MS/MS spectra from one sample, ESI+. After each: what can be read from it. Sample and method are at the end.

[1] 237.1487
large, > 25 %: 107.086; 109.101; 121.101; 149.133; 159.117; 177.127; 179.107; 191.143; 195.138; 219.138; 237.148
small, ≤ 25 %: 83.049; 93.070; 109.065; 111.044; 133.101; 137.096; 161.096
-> Likely formula C14H20O3 ([M+H]+, ion C14H21O3+). Estimated probability 0.77. Retention time: 8.4 min.
Assigned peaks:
- m/z 237.148 C14H21O3+ (precursor)
- m/z 219.138 C14H19O2+ loss of H2O
- m/z 195.138 C12H19O2+ loss of C2H2O
- m/z 191.143 C13H19O+ loss of CH2O2
- m/z 179.107 C11H15O2+ loss of C3H6O
- m/z 177.127 C12H17O+ loss of C2H4O2
- m/z 161.096 C11H13O+ loss of C3H8O2
- m/z 159.117 C12H15+ loss of C2H6O3
- m/z 149.133 C11H17+ loss of C3H4O3
- m/z 137.096 C9H13O+
- m/z 133.101 C10H13+
- m/z 121.101 C9H13+
- m/z 111.044 C6H7O2+
- m/z 109.101 C8H13+
- m/z 109.065 C7H9O+
- m/z 107.086 C8H11+
- m/z 93.070 C7H9+
- m/z 83.049 C5H7O+

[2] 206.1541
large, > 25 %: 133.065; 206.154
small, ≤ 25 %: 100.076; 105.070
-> The ion is C13H20NO+. Class: Benzene and substituted derivatives. Estimated probability 1.00. Retention time: 8.4 min.
Assigned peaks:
- m/z 206.154 C13H20NO+ (precursor)
- m/z 133.065 C9H9O+ loss of C4H11N
- m/z 105.070 C8H9+
- m/z 100.076 C5H10NO+

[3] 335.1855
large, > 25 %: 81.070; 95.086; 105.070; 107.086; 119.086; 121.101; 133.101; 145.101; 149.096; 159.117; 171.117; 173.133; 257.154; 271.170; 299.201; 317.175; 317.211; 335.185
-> The ion is C19H27O5+. Estimated probability 1.00. Retention time: 8.4 min.
Assigned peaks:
- m/z 335.185 C19H27O5+ (precursor)
- m/z 317.175 C19H25O4+ loss of H2O
- m/z 271.170 C18H23O2+ loss of CH2O2 + H2O
- m/z 257.154 C17H21O2+ loss of C2H6O3
- m/z 173.133 C13H17+
- m/z 171.117 C13H15+
- m/z 159.117 C12H15+
- m/z 149.096 C10H13O+
- m/z 145.101 C11H13+
- m/z 133.101 C10H13+
- m/z 121.101 C9H13+
- m/z 119.086 C9H11+
- m/z 107.086 C8H11+
- m/z 105.070 C8H9+
- m/z 95.086 C7H11+
- m/z 81.070 C6H9+

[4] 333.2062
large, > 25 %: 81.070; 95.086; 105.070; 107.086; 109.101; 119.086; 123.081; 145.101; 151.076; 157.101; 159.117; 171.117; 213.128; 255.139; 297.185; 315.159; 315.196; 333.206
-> The ion is C20H29O4+. Estimated probability 1.00. Retention time: 8.4 min.
Assigned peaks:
- m/z 333.206 C20H29O4+ (precursor)
- m/z 315.196 C20H27O3+ loss of H2O
- m/z 297.185 C20H25O2+ loss of 2 H2O
- m/z 255.139 C17H19O2+ loss of C3H10O2
- m/z 213.128 C15H17O+
- m/z 171.117 C13H15+
- m/z 159.117 C12H15+
- m/z 157.101 C12H13+
- m/z 151.076 C9H11O2+
- m/z 145.101 C11H13+
- m/z 123.081 C8H11O+
- m/z 119.086 C9H11+
- m/z 109.101 C8H13+
- m/z 107.086 C8H11+
- m/z 105.070 C8H9+
- m/z 95.086 C7H11+
- m/z 81.070 C6H9+

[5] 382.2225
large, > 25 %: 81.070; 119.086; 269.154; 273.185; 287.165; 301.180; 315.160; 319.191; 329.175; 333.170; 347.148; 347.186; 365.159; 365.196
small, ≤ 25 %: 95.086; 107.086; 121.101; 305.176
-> Likely formula C20H28O6 ([M+NH4]+, ion C20H32NO6+). Estimated probability 0.97. Retention time: 8.4 min.
Assigned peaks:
- m/z 365.196 C20H29O6+ loss of NH3
- m/z 347.186 C20H27O5+ loss of H2O + NH3
- m/z 333.170 C19H25O5+ loss of CH7NO
- m/z 329.175 C20H25O4+ loss of 2 H2O + NH3
- m/z 319.191 C19H27O4+ loss of CH5NO2
- m/z 315.160 C19H23O4+ loss of CH9NO2
- m/z 305.176 C18H25O4+ loss of C2H7NO2
- m/z 301.180 C19H25O3+ loss of CH7NO3
- m/z 287.165 C18H23O3+ loss of C2H9NO3
- m/z 273.185 C18H25O2+
- m/z 269.154 C18H21O2+
- m/z 121.101 C9H13+
- m/z 119.086 C9H11+
- m/z 107.086 C8H11+
- m/z 95.086 C7H11+
- m/z 81.070 C6H9+

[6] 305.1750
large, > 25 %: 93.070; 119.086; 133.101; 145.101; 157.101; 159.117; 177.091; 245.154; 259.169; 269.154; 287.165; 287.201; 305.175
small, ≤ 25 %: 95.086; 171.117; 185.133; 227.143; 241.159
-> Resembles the [M+H]+ spectrum of parthenolide (C=C1C(=O)OC2C1CCC(C)=CCCC1(C)OC21, m/z 249.1485); the precursor differs by +C3H4O. Formula C18H24O4, [M+H]+. The link is tentative. Co-elutes with scan 5, which gives this ion as a fragment: possibly formed in the source. Retention time: 8.4 min.
Assigned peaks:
- m/z 305.175 C18H25O4+ (precursor)
- m/z 287.165 C18H23O3+ loss of H2O
- m/z 269.154 C18H21O2+ loss of 2 H2O
- m/z 259.169 C17H23O2+ loss of CH2O2
- m/z 245.154 C16H21O2+ loss of C2H4O2
- m/z 241.159 C17H21O+ loss of CH2O2 + H2O
- m/z 227.143 C16H19O+ loss of C2H6O3
- m/z 185.133 C14H17+
- m/z 177.091 C11H13O2+
- m/z 171.117 C13H15+
- m/z 159.117 C12H15+
- m/z 157.101 C12H13+
- m/z 145.101 C11H13+
- m/z 133.101 C10H13+
- m/z 119.086 C9H11+
- m/z 95.086 C7H11+
- m/z 93.070 C7H9+

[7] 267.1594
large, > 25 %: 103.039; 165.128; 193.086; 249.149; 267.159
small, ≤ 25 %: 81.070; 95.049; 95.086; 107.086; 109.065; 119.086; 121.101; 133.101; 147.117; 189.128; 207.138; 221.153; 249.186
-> The ion is C15H23O4+. Estimated probability 1.00. Retention time: 8.4 min.
Assigned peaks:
- m/z 267.159 C15H23O4+ (precursor)
- m/z 249.149 C15H21O3+ loss of H2O
- m/z 221.153 C14H21O2+ loss of CH2O2
- m/z 207.138 C13H19O2+ loss of C2H4O2
- m/z 193.086 C11H13O3+ loss of C4H10O
- m/z 189.128 C13H17O+ loss of C2H6O3
- m/z 165.128 C11H17O+
- m/z 147.117 C11H15+
- m/z 133.101 C10H13+
- m/z 121.101 C9H13+
- m/z 119.086 C9H11+
- m/z 109.065 C7H9O+
- m/z 107.086 C8H11+
- m/z 103.039 C4H7O3+
- m/z 95.086 C7H11+
- m/z 95.049 C6H7O+
- m/z 81.070 C6H9+

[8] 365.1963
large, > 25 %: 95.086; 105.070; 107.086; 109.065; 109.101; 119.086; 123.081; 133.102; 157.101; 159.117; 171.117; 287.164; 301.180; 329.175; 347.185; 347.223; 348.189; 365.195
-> The ion is C20H29O6+. Estimated probability 1.00. Retention time: 8.5 min.
Assigned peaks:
- m/z 365.195 C20H29O6+ (precursor)
- m/z 347.185 C20H27O5+ loss of H2O
- m/z 329.175 C20H25O4+ loss of 2 H2O
- m/z 301.180 C19H25O3+ loss of CH2O2 + H2O
- m/z 287.164 C18H23O3+ loss of C2H6O3
- m/z 171.117 C13H15+
- m/z 159.117 C12H15+
- m/z 157.101 C12H13+
- m/z 133.102 C10H13+
- m/z 123.081 C8H11O+
- m/z 119.086 C9H11+
- m/z 109.101 C8H13+
- m/z 109.065 C7H9O+
- m/z 107.086 C8H11+
- m/z 105.070 C8H9+
- m/z 95.086 C7H11+

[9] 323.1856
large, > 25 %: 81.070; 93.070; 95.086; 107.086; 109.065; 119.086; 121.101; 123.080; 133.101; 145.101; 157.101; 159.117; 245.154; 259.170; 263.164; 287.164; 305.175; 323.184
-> The ion is C18H27O5+. Estimated probability 1.00. Retention time: 8.5 min.
Assigned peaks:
- m/z 323.184 C18H27O5+ (precursor)
- m/z 305.175 C18H25O4+ loss of H2O
- m/z 287.164 C18H23O3+ loss of 2 H2O
- m/z 263.164 C16H23O3+ loss of C2H4O2
- m/z 259.170 C17H23O2+ loss of CH2O2 + H2O
- m/z 245.154 C16H21O2+ loss of C2H6O3
- m/z 159.117 C12H15+
- m/z 157.101 C12H13+
- m/z 145.101 C11H13+
- m/z 133.101 C10H13+
- m/z 123.080 C8H11O+
- m/z 121.101 C9H13+
- m/z 119.086 C9H11+
- m/z 109.065 C7H9O+
- m/z 107.086 C8H11+
- m/z 95.086 C7H11+
- m/z 93.070 C7H9+
- m/z 81.070 C6H9+

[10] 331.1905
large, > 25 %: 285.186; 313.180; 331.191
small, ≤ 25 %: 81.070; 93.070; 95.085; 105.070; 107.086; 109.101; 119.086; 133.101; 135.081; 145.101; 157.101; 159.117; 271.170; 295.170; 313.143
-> The ion is C20H27O4+. Estimated probability 1.00. Retention time: 8.5 min.
Assigned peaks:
- m/z 331.191 C20H27O4+ (precursor)
- m/z 313.180 C20H25O3+ loss of H2O
- m/z 295.170 C20H23O2+ loss of 2 H2O
- m/z 285.186 C19H25O2+ loss of CH2O2
- m/z 271.170 C18H23O2+ loss of C2H4O2
- m/z 159.117 C12H15+
- m/z 157.101 C12H13+
- m/z 145.101 C11H13+
- m/z 135.081 C9H11O+
- m/z 133.101 C10H13+
- m/z 119.086 C9H11+
- m/z 109.101 C8H13+
- m/z 107.086 C8H11+
- m/z 105.070 C8H9+
- m/z 95.085 C7H11+
- m/z 93.070 C7H9+
- m/z 81.070 C6H9+

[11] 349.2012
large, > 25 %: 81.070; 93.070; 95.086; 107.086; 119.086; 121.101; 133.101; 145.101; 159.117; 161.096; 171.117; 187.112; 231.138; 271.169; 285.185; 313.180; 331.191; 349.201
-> The ion is C20H29O5+. Estimated probability 1.00. Retention time: 8.5 min.
Assigned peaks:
- m/z 349.201 C20H29O5+ (precursor)
- m/z 331.191 C20H27O4+ loss of H2O
- m/z 313.180 C20H25O3+ loss of 2 H2O
- m/z 285.185 C19H25O2+ loss of CH2O2 + H2O
- m/z 271.169 C18H23O2+ loss of C2H6O3
- m/z 231.138 C15H19O2+
- m/z 187.112 C13H15O+
- m/z 171.117 C13H15+
- m/z 161.096 C11H13O+
- m/z 159.117 C12H15+
- m/z 145.101 C11H13+
- m/z 133.101 C10H13+
- m/z 121.101 C9H13+
- m/z 119.086 C9H11+
- m/z 107.086 C8H11+
- m/z 95.086 C7H11+
- m/z 93.070 C7H9+
- m/z 81.070 C6H9+

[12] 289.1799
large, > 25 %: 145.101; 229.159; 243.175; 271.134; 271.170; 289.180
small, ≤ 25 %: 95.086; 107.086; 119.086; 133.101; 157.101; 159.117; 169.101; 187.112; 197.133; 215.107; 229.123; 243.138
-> The ion is C18H25O3+. Estimated probability 1.00. Retention time: 8.5 min.
Assigned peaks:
- m/z 289.180 C18H25O3+ (precursor)
- m/z 271.170 C18H23O2+ loss of H2O
- m/z 243.175 C17H23O+ loss of CH2O2
- m/z 243.138 C16H19O2+ loss of C2H6O
- m/z 229.159 C16H21O+ loss of C2H4O2
- m/z 229.123 C15H17O2+ loss of C3H8O
- m/z 215.107 C14H15O2+ loss of C4H10O
- m/z 197.133 C15H17+ loss of C3H8O3
- m/z 187.112 C13H15O+
- m/z 169.101 C13H13+
- m/z 159.117 C12H15+
- m/z 157.101 C12H13+
- m/z 145.101 C11H13+
- m/z 133.101 C10H13+
- m/z 119.086 C9H11+
- m/z 107.086 C8H11+
- m/z 95.086 C7H11+

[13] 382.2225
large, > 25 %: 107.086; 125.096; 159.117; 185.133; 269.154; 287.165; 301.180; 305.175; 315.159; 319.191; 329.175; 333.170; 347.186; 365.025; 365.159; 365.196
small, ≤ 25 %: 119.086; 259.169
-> Likely formula C20H28O6 ([M+NH4]+, ion C20H32NO6+). Estimated probability 0.98. Retention time: 8.5 min.
Assigned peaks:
- m/z 365.196 C20H29O6+ loss of NH3
- m/z 347.186 C20H27O5+ loss of H2O + NH3
- m/z 333.170 C19H25O5+ loss of CH7NO
- m/z 329.175 C20H25O4+ loss of 2 H2O + NH3
- m/z 319.191 C19H27O4+ loss of CH5NO2
- m/z 315.159 C19H23O4+ loss of CH9NO2
- m/z 305.175 C18H25O4+ loss of C2H7NO2
- m/z 301.180 C19H25O3+ loss of CH7NO3
- m/z 287.165 C18H23O3+ loss of C2H9NO3
- m/z 269.154 C18H21O2+
- m/z 259.169 C17H23O2+
- m/z 185.133 C14H17+
- m/z 159.117 C12H15+
- m/z 125.096 C8H13O+
- m/z 119.086 C9H11+
- m/z 107.086 C8H11+

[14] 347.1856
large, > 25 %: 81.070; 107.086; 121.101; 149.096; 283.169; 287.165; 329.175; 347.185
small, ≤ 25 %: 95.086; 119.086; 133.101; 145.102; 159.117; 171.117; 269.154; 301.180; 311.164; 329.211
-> The ion is C20H27O5+. Estimated probability 1.00. Retention time: 8.5 min.
Assigned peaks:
- m/z 347.185 C20H27O5+ (precursor)
- m/z 329.175 C20H25O4+ loss of H2O
- m/z 311.164 C20H23O3+ loss of 2 H2O
- m/z 301.180 C19H25O3+ loss of CH2O2
- m/z 287.165 C18H23O3+ loss of C2H4O2
- m/z 283.169 C19H23O2+ loss of CH2O2 + H2O
- m/z 269.154 C18H21O2+ loss of C2H6O3
- m/z 171.117 C13H15+
- m/z 159.117 C12H15+
- m/z 149.096 C10H13O+
- m/z 145.102 C11H13+
- m/z 133.101 C10H13+
- m/z 121.101 C9H13+
- m/z 119.086 C9H11+
- m/z 107.086 C8H11+
- m/z 95.086 C7H11+
- m/z 81.070 C6H9+

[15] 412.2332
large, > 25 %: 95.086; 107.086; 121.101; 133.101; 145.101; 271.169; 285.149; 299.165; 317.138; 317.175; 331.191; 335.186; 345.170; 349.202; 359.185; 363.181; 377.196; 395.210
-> Likely formula C21H30O7 ([M+NH4]+, ion C21H34NO7+). Estimated probability 0.99. Retention time: 8.5 min.
Assigned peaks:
- m/z 377.196 C21H29O6+ loss of H2O + NH3
- m/z 363.181 C20H27O6+ loss of CH7NO
- m/z 359.185 C21H27O5+ loss of 2 H2O + NH3
- m/z 349.202 C20H29O5+ loss of CH5NO2
- m/z 345.170 C20H25O5+ loss of CH9NO2
- m/z 335.186 C19H27O5+ loss of C2H7NO2
- m/z 331.191 C20H27O4+ loss of CH7NO3
- m/z 317.175 C19H25O4+ loss of C2H9NO3
- m/z 317.138 C18H21O5+ loss of C3H13NO2
- m/z 299.165 C19H23O3+
- m/z 285.149 C18H21O3+
- m/z 271.169 C18H23O2+
- m/z 145.101 C11H13+
- m/z 133.101 C10H13+
- m/z 121.101 C9H13+
- m/z 107.086 C8H11+
- m/z 95.086 C7H11+

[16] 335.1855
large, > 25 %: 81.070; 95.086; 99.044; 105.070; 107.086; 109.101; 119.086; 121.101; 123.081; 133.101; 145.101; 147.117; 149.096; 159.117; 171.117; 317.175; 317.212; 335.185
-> The ion is C19H27O5+. Estimated probability 1.00. Retention time: 8.5 min.
Assigned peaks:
- m/z 335.185 C19H27O5+ (precursor)
- m/z 317.175 C19H25O4+ loss of H2O
- m/z 171.117 C13H15+
- m/z 159.117 C12H15+
- m/z 149.096 C10H13O+
- m/z 147.117 C11H15+
- m/z 145.101 C11H13+
- m/z 133.101 C10H13+
- m/z 123.081 C8H11O+
- m/z 121.101 C9H13+
- m/z 119.086 C9H11+
- m/z 109.101 C8H13+
- m/z 107.086 C8H11+
- m/z 105.070 C8H9+
- m/z 99.044 C5H7O2+
- m/z 95.086 C7H11+
- m/z 81.070 C6H9+

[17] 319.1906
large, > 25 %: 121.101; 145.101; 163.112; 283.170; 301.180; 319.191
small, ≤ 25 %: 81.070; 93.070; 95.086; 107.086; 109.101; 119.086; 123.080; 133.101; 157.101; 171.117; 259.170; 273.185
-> The ion is C19H27O4+. Estimated probability 1.00. Retention time: 8.6 min.
Assigned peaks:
- m/z 319.191 C19H27O4+ (precursor)
- m/z 301.180 C19H25O3+ loss of H2O
- m/z 283.170 C19H23O2+ loss of 2 H2O
- m/z 273.185 C18H25O2+ loss of CH2O2
- m/z 259.170 C17H23O2+ loss of C2H4O2
- m/z 171.117 C13H15+
- m/z 163.112 C11H15O+
- m/z 157.101 C12H13+
- m/z 145.101 C11H13+
- m/z 133.101 C10H13+
- m/z 123.080 C8H11O+
- m/z 121.101 C9H13+
- m/z 119.086 C9H11+
- m/z 109.101 C8H13+
- m/z 107.086 C8H11+
- m/z 95.086 C7H11+
- m/z 93.070 C7H9+
- m/z 81.070 C6H9+

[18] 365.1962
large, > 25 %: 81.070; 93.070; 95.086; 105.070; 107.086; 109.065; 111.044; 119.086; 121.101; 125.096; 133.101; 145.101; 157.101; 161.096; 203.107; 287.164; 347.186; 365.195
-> The ion is C20H29O6+. Estimated probability 1.00. Retention time: 8.6 min.
Assigned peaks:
- m/z 365.195 C20H29O6+ (precursor)
- m/z 347.186 C20H27O5+ loss of H2O
- m/z 287.164 C18H23O3+ loss of C2H6O3
- m/z 203.107 C13H15O2+
- m/z 161.096 C11H13O+
- m/z 157.101 C12H13+
- m/z 145.101 C11H13+
- m/z 133.101 C10H13+
- m/z 125.096 C8H13O+
- m/z 121.101 C9H13+
- m/z 119.086 C9H11+
- m/z 111.044 C6H7O2+
- m/z 109.065 C7H9O+
- m/z 107.086 C8H11+
- m/z 105.070 C8H9+
- m/z 95.086 C7H11+
- m/z 93.070 C7H9+
- m/z 81.070 C6H9+

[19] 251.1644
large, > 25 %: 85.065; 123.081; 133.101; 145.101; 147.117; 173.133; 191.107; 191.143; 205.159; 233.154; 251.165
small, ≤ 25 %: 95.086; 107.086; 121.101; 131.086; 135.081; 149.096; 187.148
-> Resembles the [M+H-H2O]+ spectrum of Walleminone (C=C1CC(O)C(O)C(C)C(=O)CC2C1CC2(C)C, m/z 235.1693); the precursor differs by +O. Ion formula C15H23O3+. Treat the relationship as a lead only. Retention time: 8.6 min.
Assigned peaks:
- m/z 251.165 C15H23O3+ (precursor)
- m/z 233.154 C15H21O2+ loss of H2O
- m/z 205.159 C14H21O+ loss of CH2O2
- m/z 191.143 C13H19O+ loss of C2H4O2
- m/z 191.107 C12H15O2+ loss of C3H8O
- m/z 173.133 C13H17+ loss of C2H6O3
- m/z 149.096 C10H13O+
- m/z 147.117 C11H15+
- m/z 145.101 C11H13+
- m/z 135.081 C9H11O+
- m/z 133.101 C10H13+
- m/z 131.086 C10H11+
- m/z 123.081 C8H11O+
- m/z 121.101 C9H13+
- m/z 107.086 C8H11+
- m/z 95.086 C7H11+
- m/z 85.065 C5H9O+

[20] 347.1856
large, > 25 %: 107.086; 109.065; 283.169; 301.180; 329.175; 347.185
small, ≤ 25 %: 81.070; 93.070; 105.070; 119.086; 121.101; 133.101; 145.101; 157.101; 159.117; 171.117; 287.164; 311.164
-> The ion is C20H27O5+. Estimated probability 0.99. Retention time: 8.6 min.
Assigned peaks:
- m/z 347.185 C20H27O5+ (precursor)
- m/z 329.175 C20H25O4+ loss of H2O
- m/z 311.164 C20H23O3+ loss of 2 H2O
- m/z 301.180 C19H25O3+ loss of CH2O2
- m/z 287.164 C18H23O3+ loss of C2H4O2
- m/z 283.169 C19H23O2+ loss of CH2O2 + H2O
- m/z 171.117 C13H15+
- m/z 159.117 C12H15+
- m/z 157.101 C12H13+
- m/z 145.101 C11H13+
- m/z 133.101 C10H13+
- m/z 121.101 C9H13+
- m/z 119.086 C9H11+
- m/z 109.065 C7H9O+
- m/z 107.086 C8H11+
- m/z 105.070 C8H9+
- m/z 93.070 C7H9+
- m/z 81.070 C6H9+

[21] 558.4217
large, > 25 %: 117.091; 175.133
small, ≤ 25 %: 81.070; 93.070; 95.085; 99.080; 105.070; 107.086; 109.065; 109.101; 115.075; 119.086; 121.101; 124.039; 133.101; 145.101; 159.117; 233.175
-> The ion is C27H60NO10+. Class: Organooxygen compounds. Estimated probability 0.99. Retention time: 8.7 min.
Assigned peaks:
- m/z 233.175 C12H25O4+
- m/z 175.133 C9H19O3+
- m/z 159.117 C12H15+
- m/z 145.101 C11H13+
- m/z 133.101 C10H13+
- m/z 121.101 C9H13+
- m/z 119.086 C9H11+
- m/z 117.091 C6H13O2+
- m/z 115.075 C6H11O2+
- m/z 109.101 C8H13+
- m/z 109.065 C7H9O+
- m/z 107.086 C8H11+
- m/z 105.070 C8H9+
- m/z 99.080 C6H11O+
- m/z 95.085 C7H11+
- m/z 93.070 C7H9+
- m/z 81.070 C6H9+

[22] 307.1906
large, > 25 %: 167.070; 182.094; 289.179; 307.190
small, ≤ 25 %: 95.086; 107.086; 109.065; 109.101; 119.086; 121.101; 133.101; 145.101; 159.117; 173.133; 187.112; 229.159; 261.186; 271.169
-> The ion is C18H27O4+. Estimated probability 1.00. Retention time: 8.7 min.
Assigned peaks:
- m/z 307.190 C18H27O4+ (precursor)
- m/z 289.179 C18H25O3+ loss of H2O
- m/z 271.169 C18H23O2+ loss of 2 H2O
- m/z 261.186 C17H25O2+ loss of CH2O2
- m/z 229.159 C16H21O+ loss of C2H6O3
- m/z 187.112 C13H15O+
- m/z 182.094 C10H14O3+•
- m/z 173.133 C13H17+
- m/z 167.070 C9H11O3+
- m/z 159.117 C12H15+
- m/z 145.101 C11H13+
- m/z 133.101 C10H13+
- m/z 121.101 C9H13+
- m/z 119.086 C9H11+
- m/z 109.101 C8H13+
- m/z 109.065 C7H9O+
- m/z 107.086 C8H11+
- m/z 95.086 C7H11+

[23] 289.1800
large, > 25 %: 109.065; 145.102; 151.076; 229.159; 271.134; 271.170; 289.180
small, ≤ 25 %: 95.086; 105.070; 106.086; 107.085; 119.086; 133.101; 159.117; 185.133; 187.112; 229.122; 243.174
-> The ion is C18H25O3+. Estimated probability 1.00. Retention time: 8.7 min.
Assigned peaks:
- m/z 289.180 C18H25O3+ (precursor)
- m/z 271.170 C18H23O2+ loss of H2O
- m/z 243.174 C17H23O+ loss of CH2O2
- m/z 229.159 C16H21O+ loss of C2H4O2
- m/z 229.122 C15H17O2+ loss of C3H8O
- m/z 187.112 C13H15O+
- m/z 185.133 C14H17+
- m/z 159.117 C12H15+
- m/z 151.076 C9H11O2+
- m/z 145.102 C11H13+
- m/z 133.101 C10H13+
- m/z 119.086 C9H11+
- m/z 109.065 C7H9O+
- m/z 107.085 C8H11+
- m/z 105.070 C8H9+
- m/z 95.086 C7H11+

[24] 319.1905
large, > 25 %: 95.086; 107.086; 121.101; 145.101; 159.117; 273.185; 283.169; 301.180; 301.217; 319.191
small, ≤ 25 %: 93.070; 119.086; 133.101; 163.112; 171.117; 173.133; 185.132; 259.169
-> The ion is C19H27O4+. Estimated probability 1.00. Retention time: 8.7 min.
Assigned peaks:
- m/z 319.191 C19H27O4+ (precursor)
- m/z 301.180 C19H25O3+ loss of H2O
- m/z 283.169 C19H23O2+ loss of 2 H2O
- m/z 273.185 C18H25O2+ loss of CH2O2
- m/z 259.169 C17H23O2+ loss of C2H4O2
- m/z 185.132 C14H17+
- m/z 173.133 C13H17+
- m/z 171.117 C13H15+
- m/z 163.112 C11H15O+
- m/z 159.117 C12H15+
- m/z 145.101 C11H13+
- m/z 133.101 C10H13+
- m/z 121.101 C9H13+
- m/z 119.086 C9H11+
- m/z 107.086 C8H11+
- m/z 95.086 C7H11+
- m/z 93.070 C7H9+

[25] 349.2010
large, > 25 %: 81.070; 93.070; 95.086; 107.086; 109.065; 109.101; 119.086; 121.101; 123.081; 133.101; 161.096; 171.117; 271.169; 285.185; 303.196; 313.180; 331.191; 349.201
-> Likely formula C20H28O5 ([M+H]+, ion C20H29O5+). Estimated probability 0.89. Retention time: 8.7 min.
Assigned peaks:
- m/z 349.201 C20H29O5+ (precursor)
- m/z 331.191 C20H27O4+ loss of H2O
- m/z 313.180 C20H25O3+ loss of 2 H2O
- m/z 303.196 C19H27O3+ loss of CH2O2
- m/z 285.185 C19H25O2+ loss of CH2O2 + H2O
- m/z 271.169 C18H23O2+ loss of C2H6O3
- m/z 171.117 C13H15+
- m/z 161.096 C11H13O+
- m/z 133.101 C10H13+
- m/z 123.081 C8H11O+
- m/z 121.101 C9H13+
- m/z 119.086 C9H11+
- m/z 109.101 C8H13+
- m/z 109.065 C7H9O+
- m/z 107.086 C8H11+
- m/z 95.086 C7H11+
- m/z 93.070 C7H9+
- m/z 81.070 C6H9+

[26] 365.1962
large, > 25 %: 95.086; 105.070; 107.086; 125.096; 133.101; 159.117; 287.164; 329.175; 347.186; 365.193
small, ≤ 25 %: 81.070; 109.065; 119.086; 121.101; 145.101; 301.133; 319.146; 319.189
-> Likely formula C20H28O6 ([M+H]+, ion C20H29O6+). Estimated probability 0.86. Retention time: 8.7 min.
Assigned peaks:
- m/z 365.193 C20H29O6+ (precursor)
- m/z 347.186 C20H27O5+ loss of H2O
- m/z 329.175 C20H25O4+ loss of 2 H2O
- m/z 287.164 C18H23O3+ loss of C2H6O3
- m/z 159.117 C12H15+
- m/z 145.101 C11H13+
- m/z 133.101 C10H13+
- m/z 125.096 C8H13O+
- m/z 121.101 C9H13+
- m/z 119.086 C9H11+
- m/z 109.065 C7H9O+
- m/z 107.086 C8H11+
- m/z 105.070 C8H9+
- m/z 95.086 C7H11+
- m/z 81.070 C6H9+

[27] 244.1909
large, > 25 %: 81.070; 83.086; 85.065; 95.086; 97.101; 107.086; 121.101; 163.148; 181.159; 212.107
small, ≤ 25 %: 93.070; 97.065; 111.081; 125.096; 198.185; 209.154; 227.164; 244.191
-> The ion is C13H26NO3+. Estimated probability 1.00. Retention time: 8.8 min.
Assigned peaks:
- m/z 244.191 C13H26NO3+ (precursor)
- m/z 227.164 C13H23O3+ loss of NH3
- m/z 209.154 C13H21O2+ loss of H2O + NH3
- m/z 198.185 C12H24NO+ loss of CH2O2
- m/z 181.159 C12H21O+ loss of CH5NO2
- m/z 163.148 C12H19+ loss of CH7NO3
- m/z 125.096 C8H13O+
- m/z 121.101 C9H13+
- m/z 111.081 C7H11O+
- m/z 107.086 C8H11+
- m/z 97.101 C7H13+
- m/z 97.065 C6H9O+
- m/z 95.086 C7H11+
- m/z 93.070 C7H9+
- m/z 85.065 C5H9O+
- m/z 83.086 C6H11+
- m/z 81.070 C6H9+

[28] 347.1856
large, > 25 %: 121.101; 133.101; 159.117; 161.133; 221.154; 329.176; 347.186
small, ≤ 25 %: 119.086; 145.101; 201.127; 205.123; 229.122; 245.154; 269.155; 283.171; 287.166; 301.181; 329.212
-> The ion is C20H27O5+. Estimated probability 1.00. Retention time: 8.8 min.
Assigned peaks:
- m/z 347.186 C20H27O5+ (precursor)
- m/z 329.176 C20H25O4+ loss of H2O
- m/z 269.155 C18H21O2+ loss of C2H6O3
- m/z 245.154 C16H21O2+
- m/z 229.122 C15H17O2+
- m/z 221.154 C14H21O2+
- m/z 205.123 C13H17O2+
- m/z 201.127 C14H17O+
- m/z 161.133 C12H17+
- m/z 159.117 C12H15+
- m/z 145.101 C11H13+
- m/z 133.101 C10H13+
- m/z 121.101 C9H13+
- m/z 119.086 C9H11+

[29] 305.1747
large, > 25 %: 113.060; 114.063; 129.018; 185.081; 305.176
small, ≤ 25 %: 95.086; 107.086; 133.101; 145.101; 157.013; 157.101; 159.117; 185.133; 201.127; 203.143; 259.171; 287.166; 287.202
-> The ion is C18H25O4+. Estimated probability 0.99. Retention time: 8.8 min.
Assigned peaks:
- m/z 305.176 C18H25O4+ (precursor)
- m/z 203.143 C14H19O+
- m/z 201.127 C14H17O+
- m/z 185.133 C14H17+
- m/z 185.081 C9H13O4+
- m/z 159.117 C12H15+
- m/z 157.101 C12H13+
- m/z 145.101 C11H13+
- m/z 133.101 C10H13+
- m/z 129.018 C5H5O4+
- m/z 113.060 C6H9O2+
- m/z 107.086 C8H11+
- m/z 95.086 C7H11+

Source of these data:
Source given for the study: environmental samples
MS platform: Q Exactive
Study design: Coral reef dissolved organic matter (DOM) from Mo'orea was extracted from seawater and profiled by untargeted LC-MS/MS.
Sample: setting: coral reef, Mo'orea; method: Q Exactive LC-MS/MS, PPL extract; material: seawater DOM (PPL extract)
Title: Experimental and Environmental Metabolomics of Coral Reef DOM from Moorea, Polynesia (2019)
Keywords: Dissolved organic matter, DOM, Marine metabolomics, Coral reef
